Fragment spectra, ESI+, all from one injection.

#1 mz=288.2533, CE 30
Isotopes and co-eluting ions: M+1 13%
[[88.076, 43] = C4H10NO+; [106.078, 15] = C8H10+•; [106.086, 100] = C4H12NO2+ (loss of C12H22O); [227.200, 21] = C14H27O2+ (loss of C2H7NO); [288.254, 21] = C16H34NO3+ (precursor)]
Annotation: [M+H]+ of C16H33NO3: Lauryl diethanolamide, CCCCCCCCCCCC(=O)N(CCO)CCO, or an isomer much like it. Class: Fatty Acyls. Confidence 0.99. tR 18.3 min.
Possible structures for C16H33NO3 [M+H]+ (probability): Lauryl diethanolamide, CCCCCCCCCCCC(=O)N(CCO)CCO: 0.16 | not listed: 0.84

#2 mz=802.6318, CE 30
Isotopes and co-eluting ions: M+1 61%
[[85.101, 3]; [95.085, 8] = C7H11+; [97.101, 5] = C7H13+; [109.101, 6] = C8H13+; [111.117, 3]; [121.101, 2]; [123.117, 3]; [135.117, 3]; [184.073, 11] = C5H15NO4P+; [265.252, 4] = C18H33O+; [308.295, 3]; [339.290, 2]; [661.613, 100] = C43H81O4+ (loss of C2H8NO4P); [662.616, 12]]
Annotation: The ion is C45H89NO8P+. Class: Glycerophospholipids. Confidence 1.00. tR 18.3 min.

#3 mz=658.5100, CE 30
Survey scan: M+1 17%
[[88.112, 21]; [89.059, 100] = C4H9O2+; [108.862, 16]; [133.086, 94] = C6H13O3+; [177.111, 19] = C8H17O4+; [430.476, 18]]
Annotation: The ion is C33H72NO11+. Class: Organooxygen compounds. Confidence 0.97. tR 18.2 min.

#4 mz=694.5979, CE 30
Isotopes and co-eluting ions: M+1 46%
[[81.070, 13] = C6H9+; [83.085, 10] = C6H11+; [85.065, 36] = C5H9O+; [95.086, 14] = C7H11+; [97.101, 14] = C7H13+; [102.127, 11]; [109.101, 10] = C8H13+; [121.101, 13] = C9H13+; [135.116, 10] = C10H15+; [149.133, 7] = C11H17+; [265.253, 10]; [395.315, 100] = C24H43O4+; [397.332, 16] = C24H45O4+; [409.332, 11] = C25H45O4+; [423.347, 90] = C26H47O4+; [435.346, 11] = C27H47O4+; [575.504, 69] = C40H65NO+•; [576.511, 8]]
Annotation: The ion is C42H80NO6+. Class: Glycerolipids. Confidence 0.98. tR 18.2 min.

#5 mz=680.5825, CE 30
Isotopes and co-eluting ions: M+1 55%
[[83.049, 7] = C5H7O+; [83.085, 6] = C6H11+; [88.112, 21]; [95.085, 15] = C7H11+; [97.101, 8] = C7H13+; [102.128, 6]; [109.101, 8] = C8H13+; [111.044, 14] = C6H7O2+; [121.102, 7] = C9H13+; [135.117, 9] = C10H15+; [391.426, 6]; [395.316, 100] = C24H43O4+; [524.330, 6]; [551.332, 11]; [556.087, 7]; [575.503, 26] = C37H67O4+ (loss of C4H11NO2); [607.388, 8]]
Annotation: The ion is C41H78NO6+. Class: Glycerolipids. Confidence 0.97. tR 18.2 min.

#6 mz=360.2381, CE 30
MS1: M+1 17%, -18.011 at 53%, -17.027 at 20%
[[74.096, 12] = C4H12N+; [88.112, 100] = C5H14N+; [102.127, 13] = C6H16N+; [123.080, 11] = C8H11O+; [180.909, 10]]
Annotation: Best ion formula, uncertain: C18H34NO6+. Confidence 0.62. tR 18.2 min.

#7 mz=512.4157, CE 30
[[59.060, 24]; [88.112, 51]; [89.060, 67] = C4H9O2+; [133.086, 100] = C6H13O3+; [177.112, 25] = C8H17O4+; [256.264, 31] = C16H34NO+; [273.243, 18] = C16H33O3+; [283.263, 22]; [327.203, 27]]
Annotation: The ion is C26H58NO8+. Class: Organooxygen compounds. Confidence 0.99. tR 18.3 min.

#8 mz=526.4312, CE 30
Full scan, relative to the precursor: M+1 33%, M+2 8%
[[59.984, 8]; [88.112, 32]; [89.059, 100]; [102.128, 12]; [133.085, 92]; [177.112, 21]; [182.826, 10]; [298.138, 10]; [327.201, 29] = C14H31O8+ (loss of C13H29N)]
Annotation: The ion is C27H60NO8+. Class: Organooxygen compounds. Confidence 0.94. tR 18.2 min.

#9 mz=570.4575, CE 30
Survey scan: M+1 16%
[[88.112, 18]; [89.059, 100] = C4H9O2+; [133.086, 83] = C6H13O3+; [177.113, 25] = C8H17O4+; [371.230, 20]; [396.840, 11]]
Annotation: Ion C29H64NO9+, likely [M+NH4]+ of C29H60O9; structure open. Class: Organooxygen compounds. Confidence 0.94. tR 18.3 min.
Possible structures for C29H60O9 [M+NH4]+ (probability): CCCCCCCCCCCC(C)OCCOCCOCCOCCOCCOCCOCCOCCO: 0.26 | CCCCCCCCCCCCCOCCOCCOCCOCCOCCOCCOCCOCCO: 0.14 | CCCCCCCCCCC(CC)OCCOCCOCCOCCOCCOCCOCCOCCO (in silico): 0.04 | CCCCCCC(CCCCCC)OCCOCCOCCOCCOCCOCCOCCOCCO (in silico): 0.03 | not listed: 0.53

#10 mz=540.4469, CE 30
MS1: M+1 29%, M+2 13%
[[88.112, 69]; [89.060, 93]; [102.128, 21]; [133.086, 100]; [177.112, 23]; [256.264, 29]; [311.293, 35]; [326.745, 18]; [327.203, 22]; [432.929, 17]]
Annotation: The ion is C28H62NO8+. Class: Organooxygen compounds. Confidence 0.97. tR 18.2 min.

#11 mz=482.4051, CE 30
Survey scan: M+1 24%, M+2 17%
[[89.059, 100]; [133.086, 82]; [177.111, 22]; [283.176, 55] = C12H27O7+ (loss of C13H29N)]
Annotation: Ion C25H56NO7+, likely [M+NH4]+ of C25H52O7; structure open. Class: Organooxygen compounds. Confidence 0.93. tR 18.3 min.
Possible structures for C25H52O7 [M+NH4]+ (probability): CCCCCCCCCCCCCOCCOCCOCCOCCOCCOCCO: 0.28 | CCCCCCCCCCCC(C)OCCOCCOCCOCCOCCOCCO (in silico): 0.06 | not listed: 0.66

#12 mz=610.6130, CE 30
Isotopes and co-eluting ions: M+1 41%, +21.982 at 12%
[[81.070, 2]; [83.085, 2]; [95.086, 4] = C7H11+; [102.128, 2]; [109.101, 3]; [252.268, 21] = C17H34N+; [270.279, 31] = C17H36NO+; [288.289, 11] = C17H38NO2+; [340.357, 23] = C22H46NO+; [574.593, 6]; [592.603, 100] = C39H78NO2+ (loss of H2O); [593.609, 13]]
Annotation: Ion C39H80NO3+, likely [M+H]+ of C39H79NO3; structure open. Class: Sphingolipids. Confidence 0.99. tR 18.2 min.

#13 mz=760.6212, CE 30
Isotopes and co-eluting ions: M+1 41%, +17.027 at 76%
[[85.101, 54] = C6H13+; [133.085, 41]; [157.149, 27]; [184.074, 37]; [619.601, 100] = C41H79O3+ (loss of C2H8NO4P)]
Annotation: The ion is C43H87NO7P+. Class: Glycerophospholipids. Confidence 0.96. tR 18.2 min.

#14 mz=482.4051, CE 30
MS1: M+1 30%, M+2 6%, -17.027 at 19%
[[88.112, 45]; [89.060, 94]; [100.939, 13]; [102.128, 19]; [133.086, 100]; [177.113, 29]; [283.175, 36] = C12H27O7+ (loss of C13H29N)]
Annotation: The ion is C25H56NO7+. Class: Organooxygen compounds. Confidence 0.98. tR 18.2 min.

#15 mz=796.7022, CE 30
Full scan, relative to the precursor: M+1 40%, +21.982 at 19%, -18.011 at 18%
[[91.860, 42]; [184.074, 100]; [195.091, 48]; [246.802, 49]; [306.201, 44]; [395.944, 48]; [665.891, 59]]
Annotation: Not annotated. tR 18.2 min.

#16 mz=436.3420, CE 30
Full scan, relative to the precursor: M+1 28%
[[71.085, 13] = C5H11+; [74.097, 16]; [88.112, 21]; [149.023, 100] = C8H5O3+; [167.034, 26] = C8H7O4+]
Annotation: The ion is C26H46NO4+. Class: Benzene and substituted derivatives. Confidence 1.00. tR 18.2 min.

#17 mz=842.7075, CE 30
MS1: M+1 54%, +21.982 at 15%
[[88.112, 8] = C5H14N+; [184.074, 5]; [238.253, 20] = C16H32N+; [250.253, 100] = C17H32N+; [251.256, 5]; [268.265, 9]; [412.419, 3]; [451.198, 2]; [562.654, 2]; [632.636, 6]; [644.636, 30]; [645.628, 3]; [646.652, 6]; [662.644, 10] = C43H84NO3+ (loss of C6H12O6); [791.516, 2]]
Annotation: Lipid HexCer 43:1;O3 (C49H95NO9, [M+H]+); chains and positions are not fixed. Confidence 0.97. tR 18.2 min.

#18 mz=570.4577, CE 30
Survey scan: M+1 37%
[[88.112, 26]; [89.060, 76] = C4H9O2+; [133.086, 100] = C6H13O3+; [177.113, 26] = C8H17O4+; [181.024, 10]; [371.230, 11]]
Annotation: The ion is C29H64NO9+. Class: Organooxygen compounds. Confidence 0.97. tR 18.2 min.

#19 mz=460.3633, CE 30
[[59.060, 24]; [88.112, 100]; [102.127, 85]; [119.085, 35] = C9H11+; [159.065, 70] = C7H11O4+; [383.315, 47] = C23H43O4+ (loss of C2H7NO2); [426.430, 15]; [454.193, 16]]
Annotation: The ion is C25H50NO6+. Confidence 0.96. tR 18.2 min.

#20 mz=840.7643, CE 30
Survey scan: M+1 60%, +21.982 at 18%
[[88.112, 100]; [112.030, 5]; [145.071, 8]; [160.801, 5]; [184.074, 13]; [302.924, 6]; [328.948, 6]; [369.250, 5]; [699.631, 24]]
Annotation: Unknown. tR 18.2 min.

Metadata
MS platform: Thermo Orbitrap ID-X Tribrid
Method: positive mode lipidomics, C18
Run type: pooled QC
Run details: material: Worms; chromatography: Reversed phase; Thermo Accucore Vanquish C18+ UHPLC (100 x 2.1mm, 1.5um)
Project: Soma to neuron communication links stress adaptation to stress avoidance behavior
